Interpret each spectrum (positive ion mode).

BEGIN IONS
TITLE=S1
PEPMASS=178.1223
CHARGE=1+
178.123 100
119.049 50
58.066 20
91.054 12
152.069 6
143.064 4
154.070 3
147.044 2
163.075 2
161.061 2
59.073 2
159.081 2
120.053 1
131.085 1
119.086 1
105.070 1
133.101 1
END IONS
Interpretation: Ion formula C11H16NO+; adduct and structure open. Retention time: 3.9 min.
Chance of each structure for C11H16NO [M]+: (3-formylphenyl)methyl-trimethylazanium, C[N+](C)(C)Cc1cccc(C=O)c1: 0.30; (2-formylphenyl)methyl-trimethylazanium, C[N+](C)(C)Cc1ccccc1C=O: 0.27; trimethyl(phenacyl)azanium, C[N+](C)(C)CC(=O)c1ccccc1: 0.16; (4-formylphenyl)methyl-trimethylazanium, C[N+](C)(C)Cc1ccc(C=O)cc1: 0.04; not listed: 0.23

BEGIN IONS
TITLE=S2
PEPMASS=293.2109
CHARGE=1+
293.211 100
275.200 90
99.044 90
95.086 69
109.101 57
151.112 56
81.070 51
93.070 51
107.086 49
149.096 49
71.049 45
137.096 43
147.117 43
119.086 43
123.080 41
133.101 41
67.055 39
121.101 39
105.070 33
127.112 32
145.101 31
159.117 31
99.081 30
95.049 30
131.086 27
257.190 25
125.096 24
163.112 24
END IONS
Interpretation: Ion formula C18H29O3+; adduct and structure open. Class: Fatty Acyls. Retention time: 3.9 min.

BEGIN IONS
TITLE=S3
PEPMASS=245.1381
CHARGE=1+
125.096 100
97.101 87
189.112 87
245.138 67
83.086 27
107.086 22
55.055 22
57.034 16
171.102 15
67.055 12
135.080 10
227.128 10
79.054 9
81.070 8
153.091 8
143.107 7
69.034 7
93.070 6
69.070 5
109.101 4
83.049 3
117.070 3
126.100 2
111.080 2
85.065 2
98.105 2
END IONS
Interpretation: Ion formula C12H21O5+; adduct and structure open. Retention time: 3.9 min.

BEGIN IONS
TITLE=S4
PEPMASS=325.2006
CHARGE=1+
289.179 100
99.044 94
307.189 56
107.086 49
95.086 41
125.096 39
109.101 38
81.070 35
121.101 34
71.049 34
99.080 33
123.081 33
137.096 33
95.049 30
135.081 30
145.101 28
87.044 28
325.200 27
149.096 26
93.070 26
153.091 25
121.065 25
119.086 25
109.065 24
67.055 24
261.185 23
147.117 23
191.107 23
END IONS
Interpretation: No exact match. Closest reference: FA 18:2;O3 ([M+H-2H2O]+ 293.2111), shifted by +31.9898 (+O2). Ion formula C18H29O5+. Treat the relationship as a lead only. Retention time: 3.9 min.

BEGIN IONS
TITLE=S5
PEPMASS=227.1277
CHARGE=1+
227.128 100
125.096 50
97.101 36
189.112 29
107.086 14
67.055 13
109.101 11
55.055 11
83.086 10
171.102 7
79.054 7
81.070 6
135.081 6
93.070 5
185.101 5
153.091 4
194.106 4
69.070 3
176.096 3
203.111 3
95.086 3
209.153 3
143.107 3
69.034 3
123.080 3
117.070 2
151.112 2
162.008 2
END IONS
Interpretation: Ion formula C12H19O4+; adduct and structure open. Retention time: 4.0 min.

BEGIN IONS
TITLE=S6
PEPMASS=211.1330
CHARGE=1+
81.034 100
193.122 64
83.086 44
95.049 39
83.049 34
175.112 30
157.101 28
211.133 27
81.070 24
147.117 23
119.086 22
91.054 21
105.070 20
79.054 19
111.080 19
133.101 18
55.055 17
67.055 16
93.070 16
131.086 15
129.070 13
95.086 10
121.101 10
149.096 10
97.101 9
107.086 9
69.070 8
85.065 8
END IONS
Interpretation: Ion formula C12H19O3+; adduct and structure open. Retention time: 4.0 min.

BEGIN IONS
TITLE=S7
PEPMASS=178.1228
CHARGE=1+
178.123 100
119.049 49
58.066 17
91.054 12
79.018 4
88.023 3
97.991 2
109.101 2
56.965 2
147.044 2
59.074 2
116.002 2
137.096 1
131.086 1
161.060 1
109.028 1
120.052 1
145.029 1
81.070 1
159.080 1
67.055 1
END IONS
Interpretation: Ion formula C11H16NO+; adduct and structure open. Retention time: 4.1 min.
Chance of each structure for C11H16NO [M]+: (2-formylphenyl)methyl-trimethylazanium, C[N+](C)(C)Cc1ccccc1C=O: 0.16; trimethyl(phenacyl)azanium, C[N+](C)(C)CC(=O)c1ccccc1: 0.09; (3-formylphenyl)methyl-trimethylazanium, C[N+](C)(C)Cc1cccc(C=O)c1: 0.06; not listed: 0.69

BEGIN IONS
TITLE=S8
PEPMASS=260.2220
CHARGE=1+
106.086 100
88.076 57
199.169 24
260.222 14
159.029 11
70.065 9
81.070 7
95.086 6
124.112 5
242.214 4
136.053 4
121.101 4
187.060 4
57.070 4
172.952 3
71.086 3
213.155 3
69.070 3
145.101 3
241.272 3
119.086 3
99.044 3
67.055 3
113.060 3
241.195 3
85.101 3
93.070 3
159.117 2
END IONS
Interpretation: Level 3: related to the [M+H]+ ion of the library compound, O=C(CCCCCCCCCO)N(CCO)CCO, with -O (-15.9949 Da). So [M+H]+ of C14H29NO3. Treat the relationship as a lead only. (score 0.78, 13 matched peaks). Retention time: 4.2 min.

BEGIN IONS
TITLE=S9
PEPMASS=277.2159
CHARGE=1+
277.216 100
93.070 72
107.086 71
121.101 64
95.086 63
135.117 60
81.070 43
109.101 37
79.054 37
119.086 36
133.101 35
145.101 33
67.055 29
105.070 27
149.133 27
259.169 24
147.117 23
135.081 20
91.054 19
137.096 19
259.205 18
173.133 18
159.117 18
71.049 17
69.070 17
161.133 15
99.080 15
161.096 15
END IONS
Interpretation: Ion formula C18H29O2+; adduct and structure open. Retention time: 4.2 min.

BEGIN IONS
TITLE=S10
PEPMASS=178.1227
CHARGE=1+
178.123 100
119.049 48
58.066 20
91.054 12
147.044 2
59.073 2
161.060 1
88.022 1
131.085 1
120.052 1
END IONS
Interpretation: Ion formula C11H16NO+; adduct and structure open. Class: Benzene and substituted derivatives. Retention time: 4.2 min.
Chance of each structure for C11H16NO [M]+: (3-formylphenyl)methyl-trimethylazanium, C[N+](C)(C)Cc1cccc(C=O)c1: 0.31; (2-formylphenyl)methyl-trimethylazanium, C[N+](C)(C)Cc1ccccc1C=O: 0.27; trimethyl(phenacyl)azanium, C[N+](C)(C)CC(=O)c1ccccc1: 0.16; (4-formylphenyl)methyl-trimethylazanium, C[N+](C)(C)Cc1ccc(C=O)cc1: 0.04; not listed: 0.22

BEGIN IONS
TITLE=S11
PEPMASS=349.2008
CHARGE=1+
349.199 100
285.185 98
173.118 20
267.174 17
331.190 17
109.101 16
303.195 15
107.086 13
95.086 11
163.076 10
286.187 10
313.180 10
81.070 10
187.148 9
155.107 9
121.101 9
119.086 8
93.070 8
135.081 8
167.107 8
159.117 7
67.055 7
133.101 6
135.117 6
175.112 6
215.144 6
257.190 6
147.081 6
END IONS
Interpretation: Ion formula C20H29O5+; adduct and structure open. May be an in-source fragment. Retention time: 4.3 min.

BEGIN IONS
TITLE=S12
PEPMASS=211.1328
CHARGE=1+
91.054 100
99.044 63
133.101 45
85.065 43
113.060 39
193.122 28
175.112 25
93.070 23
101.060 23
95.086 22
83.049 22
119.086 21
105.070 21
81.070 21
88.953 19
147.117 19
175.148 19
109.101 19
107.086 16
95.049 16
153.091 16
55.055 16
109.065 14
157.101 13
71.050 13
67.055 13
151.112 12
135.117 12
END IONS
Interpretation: Ion formula C12H19O3+; adduct and structure open. Retention time: 4.3 min.

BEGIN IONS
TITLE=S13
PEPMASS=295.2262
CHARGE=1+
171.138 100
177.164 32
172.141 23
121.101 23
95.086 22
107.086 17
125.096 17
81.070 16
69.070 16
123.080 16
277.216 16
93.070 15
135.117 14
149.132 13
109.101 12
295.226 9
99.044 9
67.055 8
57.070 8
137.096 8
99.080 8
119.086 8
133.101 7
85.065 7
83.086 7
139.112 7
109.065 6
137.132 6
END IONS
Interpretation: Ion formula C18H31O3+; adduct and structure open. Retention time: 4.4 min.

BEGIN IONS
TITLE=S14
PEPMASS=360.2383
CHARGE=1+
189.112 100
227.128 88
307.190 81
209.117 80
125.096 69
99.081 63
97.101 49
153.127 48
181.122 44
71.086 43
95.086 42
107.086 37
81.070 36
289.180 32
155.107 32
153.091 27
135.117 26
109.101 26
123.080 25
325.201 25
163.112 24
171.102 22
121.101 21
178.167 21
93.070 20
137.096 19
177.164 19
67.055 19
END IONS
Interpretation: Ion C18H34NO6+, likely [M+NH4]+ of C18H30O6; structure open. Retention time: 4.5 min.

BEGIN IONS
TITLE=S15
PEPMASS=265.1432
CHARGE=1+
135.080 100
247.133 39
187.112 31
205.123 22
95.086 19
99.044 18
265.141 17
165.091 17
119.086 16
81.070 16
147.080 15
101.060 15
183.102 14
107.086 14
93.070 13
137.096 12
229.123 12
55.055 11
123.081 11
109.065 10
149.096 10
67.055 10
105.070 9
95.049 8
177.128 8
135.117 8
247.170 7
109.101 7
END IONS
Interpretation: Ion formula C15H21O4+; adduct and structure open. Retention time: 4.5 min.

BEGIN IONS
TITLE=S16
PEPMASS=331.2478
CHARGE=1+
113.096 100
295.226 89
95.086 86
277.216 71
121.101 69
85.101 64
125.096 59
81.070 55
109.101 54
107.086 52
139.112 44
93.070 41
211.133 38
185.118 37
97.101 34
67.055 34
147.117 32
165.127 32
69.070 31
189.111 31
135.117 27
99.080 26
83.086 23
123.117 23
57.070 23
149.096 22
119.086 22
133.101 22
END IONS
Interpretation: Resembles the [M+H]+ spectrum of FA 18:1;O2 (m/z 315.2530); the precursor differs by +O. Formula C18H34O5, [M+H]+. The formula is firmer than the structure. Retention time: 4.5 min.

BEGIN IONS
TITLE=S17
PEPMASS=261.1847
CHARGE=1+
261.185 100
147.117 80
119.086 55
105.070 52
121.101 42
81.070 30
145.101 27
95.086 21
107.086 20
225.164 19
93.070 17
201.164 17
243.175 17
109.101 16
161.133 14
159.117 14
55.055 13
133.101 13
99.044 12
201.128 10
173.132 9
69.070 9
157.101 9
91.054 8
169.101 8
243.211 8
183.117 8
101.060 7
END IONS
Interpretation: Ion formula C17H25O2+; adduct and structure open. Retention time: 4.5 min.

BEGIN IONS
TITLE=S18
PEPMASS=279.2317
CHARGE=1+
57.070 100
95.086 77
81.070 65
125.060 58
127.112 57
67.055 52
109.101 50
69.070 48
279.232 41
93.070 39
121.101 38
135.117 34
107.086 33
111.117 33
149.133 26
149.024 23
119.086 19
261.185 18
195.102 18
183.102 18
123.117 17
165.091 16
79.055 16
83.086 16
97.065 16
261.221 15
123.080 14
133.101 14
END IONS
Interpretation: Ion formula C18H31O2+; adduct and structure open. Retention time: 4.6 min.

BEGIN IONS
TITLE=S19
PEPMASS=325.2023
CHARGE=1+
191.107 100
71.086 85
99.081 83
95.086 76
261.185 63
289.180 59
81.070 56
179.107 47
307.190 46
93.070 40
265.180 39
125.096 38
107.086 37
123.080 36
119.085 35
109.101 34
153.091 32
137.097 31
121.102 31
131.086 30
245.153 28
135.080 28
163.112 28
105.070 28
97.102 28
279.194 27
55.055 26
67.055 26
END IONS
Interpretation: Ion formula C18H29O5+; adduct and structure open. Retention time: 4.6 min.

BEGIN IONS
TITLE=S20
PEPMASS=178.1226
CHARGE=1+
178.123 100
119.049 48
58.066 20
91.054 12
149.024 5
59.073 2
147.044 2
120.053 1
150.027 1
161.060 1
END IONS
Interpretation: Ion formula C11H16NO+; adduct and structure open. Class: Benzene and substituted derivatives. Retention time: 4.6 min.
Chance of each structure for C11H16NO [M]+: (3-formylphenyl)methyl-trimethylazanium, C[N+](C)(C)Cc1cccc(C=O)c1: 0.30; (2-formylphenyl)methyl-trimethylazanium, C[N+](C)(C)Cc1ccccc1C=O: 0.27; trimethyl(phenacyl)azanium, C[N+](C)(C)CC(=O)c1ccccc1: 0.16; (4-formylphenyl)methyl-trimethylazanium, C[N+](C)(C)Cc1ccc(C=O)cc1: 0.04; not listed: 0.23

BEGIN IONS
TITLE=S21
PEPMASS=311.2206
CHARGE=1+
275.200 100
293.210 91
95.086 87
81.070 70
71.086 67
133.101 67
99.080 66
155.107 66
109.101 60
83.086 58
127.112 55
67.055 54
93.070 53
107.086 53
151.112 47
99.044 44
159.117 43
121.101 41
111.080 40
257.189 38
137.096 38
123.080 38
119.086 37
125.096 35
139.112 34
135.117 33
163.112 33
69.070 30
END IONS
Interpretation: Ion formula C18H31O4+; adduct and structure open. Retention time: 4.6 min.

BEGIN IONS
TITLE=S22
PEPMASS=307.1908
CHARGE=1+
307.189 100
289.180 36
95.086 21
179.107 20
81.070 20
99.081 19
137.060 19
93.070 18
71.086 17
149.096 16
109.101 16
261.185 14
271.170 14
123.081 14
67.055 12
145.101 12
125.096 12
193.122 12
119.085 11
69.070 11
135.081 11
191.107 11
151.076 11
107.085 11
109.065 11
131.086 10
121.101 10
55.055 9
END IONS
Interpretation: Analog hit: FA 18:2;O3 | [M+H-2H2O]+ | delta +13.9793 | +O -H2. Ion formula C18H27O4+. The formula is firmer than the structure. Retention time: 4.7 min.

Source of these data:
Organism or sample type: Homo sapiens
Instrument: Q Exactive
Extract: ethanol-water (9:1)
Clinical group: healthy
Material: arm skin
Method: C18 positive ESI, Q Exactive
Data set: Amerindians UrbanizationGradient
